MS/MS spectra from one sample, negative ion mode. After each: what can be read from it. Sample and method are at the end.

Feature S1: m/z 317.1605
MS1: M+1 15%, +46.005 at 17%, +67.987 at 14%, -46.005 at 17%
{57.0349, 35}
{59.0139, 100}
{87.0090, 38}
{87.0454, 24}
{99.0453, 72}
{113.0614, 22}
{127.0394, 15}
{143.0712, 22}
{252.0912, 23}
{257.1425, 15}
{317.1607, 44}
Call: Composition C15H25O7-; not identified further. Observed at 12.3 min. CE 30.
Assigned peaks: 57.0349 C3H5O- | 59.0139 C2H3O2- | 87.0090 C3H3O3- | 87.0454 C4H7O2- | 99.0453 C5H7O2- | 113.0614 C6H9O2- | 127.0394 C6H7O3- | 143.0712 C7H11O3- | 317.1607 C15H25O7- precursor

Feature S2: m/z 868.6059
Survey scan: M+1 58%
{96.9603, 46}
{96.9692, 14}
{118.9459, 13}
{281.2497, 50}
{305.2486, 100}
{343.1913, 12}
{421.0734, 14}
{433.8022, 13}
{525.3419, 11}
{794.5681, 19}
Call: Level 3: PC 18:1_20:3 | C46H84NO8P | [M+CH3COO]-. Chain lengths come from the fragments; sn-positions and double-bond positions are open. Observed at 12.3 min. CE 30.
Assigned peaks: 96.9692 H2O4P- | 305.2486 C20H33O2- | 343.1913 C21H27O4-

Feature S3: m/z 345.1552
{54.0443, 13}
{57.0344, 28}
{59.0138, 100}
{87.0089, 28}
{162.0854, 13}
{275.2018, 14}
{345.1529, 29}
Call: Composition C16H25O8-; not identified further. Observed at 12.3 min. CE 30.
Assigned peaks: 57.0344 C3H5O- | 59.0138 C2H3O2- | 87.0089 C3H3O3- | 345.1529 C16H25O8- precursor

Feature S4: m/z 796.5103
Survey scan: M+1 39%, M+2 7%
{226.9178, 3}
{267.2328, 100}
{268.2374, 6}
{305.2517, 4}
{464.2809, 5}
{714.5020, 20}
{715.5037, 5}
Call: Unassigned. Observed at 12.3 min. CE 30.

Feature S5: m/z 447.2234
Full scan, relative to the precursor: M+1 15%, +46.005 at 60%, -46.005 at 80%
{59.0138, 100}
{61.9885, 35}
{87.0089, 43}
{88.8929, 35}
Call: Composition C21H35O10-; not identified further. Observed at 12.3 min. CE 30.
Assigned peaks: 59.0138 C2H3O2- | 87.0089 C3H3O3-

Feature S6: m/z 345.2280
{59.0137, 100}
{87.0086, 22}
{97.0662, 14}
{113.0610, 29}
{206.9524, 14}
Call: Composition C18H33O6-; not identified further. Observed at 12.3 min. CE 30.
Assigned peaks: 59.0137 C2H3O2- | 87.0086 C3H3O3- | 97.0662 C6H9O- | 113.0610 C6H9O2-

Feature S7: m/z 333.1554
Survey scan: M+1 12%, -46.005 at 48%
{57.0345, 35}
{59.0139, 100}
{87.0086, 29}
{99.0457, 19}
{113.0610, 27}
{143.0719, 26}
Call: Composition C15H25O8-; not identified further. Observed at 12.3 min. CE 30.
Assigned peaks: 57.0345 C3H5O- | 59.0139 C2H3O2- | 87.0086 C3H3O3- | 99.0457 C5H7O2- | 113.0610 C6H9O2- | 143.0719 C7H11O3-

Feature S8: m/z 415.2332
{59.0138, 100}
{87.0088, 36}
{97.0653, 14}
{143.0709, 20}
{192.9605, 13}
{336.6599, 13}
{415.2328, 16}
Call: Composition C21H35O8-; not identified further. Observed at 12.3 min. CE 30.
Assigned peaks: 59.0138 C2H3O2- | 87.0088 C3H3O3- | 97.0653 C6H9O- | 143.0709 C7H11O3- | 415.2328 C21H35O8- precursor

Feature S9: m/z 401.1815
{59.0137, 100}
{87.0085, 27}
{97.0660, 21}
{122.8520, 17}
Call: Composition C19H29O9-; not identified further. Observed at 12.3 min. CE 30.
Assigned peaks: 59.0137 C2H3O2- | 87.0085 C3H3O3- | 97.0660 C6H9O-

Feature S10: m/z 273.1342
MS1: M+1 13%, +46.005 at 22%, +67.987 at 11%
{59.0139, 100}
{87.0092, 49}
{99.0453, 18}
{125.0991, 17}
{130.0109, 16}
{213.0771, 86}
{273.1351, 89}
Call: Composition C13H21O6-; not identified further. Observed at 12.3 min. CE 30.
Assigned peaks: 59.0139 C2H3O2- | 87.0092 C3H3O3- | 99.0453 C5H7O2- | 213.0771 C10H13O5- | 273.1351 C13H21O6- precursor

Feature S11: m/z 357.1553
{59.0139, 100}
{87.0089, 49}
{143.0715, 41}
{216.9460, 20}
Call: Composition C17H25O8-; not identified further. Observed at 12.3 min. CE 30.
Assigned peaks: 59.0139 C2H3O2- | 87.0089 C3H3O3- | 143.0715 C7H11O3-

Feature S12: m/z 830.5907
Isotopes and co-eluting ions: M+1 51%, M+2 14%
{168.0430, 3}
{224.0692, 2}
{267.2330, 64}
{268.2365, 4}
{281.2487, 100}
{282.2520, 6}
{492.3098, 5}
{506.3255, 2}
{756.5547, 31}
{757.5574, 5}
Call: Lipid: PC 17:1_18:1 (C43H82NO8P, [M+CH3COO]-). Observed at 12.3 min. CE 30.
Assigned peaks: 267.2330 C17H31O2- | 281.2487 C18H33O2- | 492.3098 C24H47NO7P- | 756.5547 C42H79NO8P-

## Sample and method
Species: Caenorhabditis elegans
Mass spectrometer: Thermo Orbitrap ID-X Tribrid
Study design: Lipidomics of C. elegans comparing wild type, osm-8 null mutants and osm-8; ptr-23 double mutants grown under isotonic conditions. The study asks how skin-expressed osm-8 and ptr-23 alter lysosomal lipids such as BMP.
Material: whole worms (day 1 adults)
Genotype: osm-8(dr170) mutant
Medium: NGM plates with OP50, 51 mM NaCl
Method: negative mode lipidomics, C18
Time: day 1 adult
Title: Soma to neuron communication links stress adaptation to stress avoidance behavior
